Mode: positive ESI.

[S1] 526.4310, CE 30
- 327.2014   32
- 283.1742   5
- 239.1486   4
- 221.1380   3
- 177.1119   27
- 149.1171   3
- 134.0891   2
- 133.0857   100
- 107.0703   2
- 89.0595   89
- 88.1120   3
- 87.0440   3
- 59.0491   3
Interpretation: Likely formula C27H56O8 ([M+NH4]+, ion C27H60NO8+). It comes off at 1431 s.
Peak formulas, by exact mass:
  239.1486 C10H23O6+
  283.1742 C12H27O7+
  327.2014 C14H31O8+
Possible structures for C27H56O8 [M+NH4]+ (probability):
  CCCCCCCCCCCCCOCCOCCOCCOCCOCCOCCOCCO, p=0.19
  CCCCCCCCCCCC(C)OCCOCCOCCOCCOCCOCCOCCO (in silico), p=0.10
  none of these, p=0.71

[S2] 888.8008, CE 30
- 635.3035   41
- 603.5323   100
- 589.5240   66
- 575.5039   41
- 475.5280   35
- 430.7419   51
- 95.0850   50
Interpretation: triacylglycerol; TG 53:3; C56H102O6; [M+NH4]+. It comes off at 1429 s.
Peak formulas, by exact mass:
  95.0850 C7H11+
  575.5039 C37H67O4+
  603.5323 C39H71O4+

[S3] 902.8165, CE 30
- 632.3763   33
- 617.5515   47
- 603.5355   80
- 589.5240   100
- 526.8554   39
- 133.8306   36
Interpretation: [M+NH4]+ of TG 54:3, C57H104O6 (rule-based lipid annotation). Only the total of carbons and double bonds is known. It comes off at 1428 s.

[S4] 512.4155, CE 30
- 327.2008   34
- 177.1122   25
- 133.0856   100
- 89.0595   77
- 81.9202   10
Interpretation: Likely formula C26H54O8 ([M+NH4]+, ion C26H58NO8+). It comes off at 1430 s.
Peak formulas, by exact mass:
  89.0595 C4H9O2+
  133.0856 C6H13O3+
  177.1122 C8H17O4+
  327.2008 C14H31O8+
Possible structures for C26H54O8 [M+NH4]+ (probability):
  Dodecylheptaglycol, CCCCCCCCCCCCOCCOCCOCCOCCOCCOCCOCCO, p=0.30
  CCCCCCCCCCC(C)OCCOCCOCCOCCOCCOCCOCCO (in silico), p=0.05
  none of these, p=0.65

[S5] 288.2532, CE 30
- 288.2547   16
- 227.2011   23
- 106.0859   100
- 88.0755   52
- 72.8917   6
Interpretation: Lauryl diethanolamide, CCCCCCCCCCCC(=O)N(CCO)CCO or a close isomer (C16H33NO3, [M+H]+). It comes off at 1430 s.
Peak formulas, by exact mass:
  88.0755 C4H10NO+
  106.0859 C4H12NO2+
  288.2547 C16H34NO3+ precursor
Possible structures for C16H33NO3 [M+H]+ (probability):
  Lauryl diethanolamide, CCCCCCCCCCCC(=O)N(CCO)CCO, p=0.16
  none of these, p=0.84

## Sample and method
Source: Caenorhabditis elegans
Acquired on: Thermo Orbitrap ID-X Tribrid
Time: day 1 adult
Medium: NGM plates with OP50, 51 mM NaCl
Method: positive mode lipidomics, C18
Material: whole worms (day 1 adults)
Genotype: wild type
This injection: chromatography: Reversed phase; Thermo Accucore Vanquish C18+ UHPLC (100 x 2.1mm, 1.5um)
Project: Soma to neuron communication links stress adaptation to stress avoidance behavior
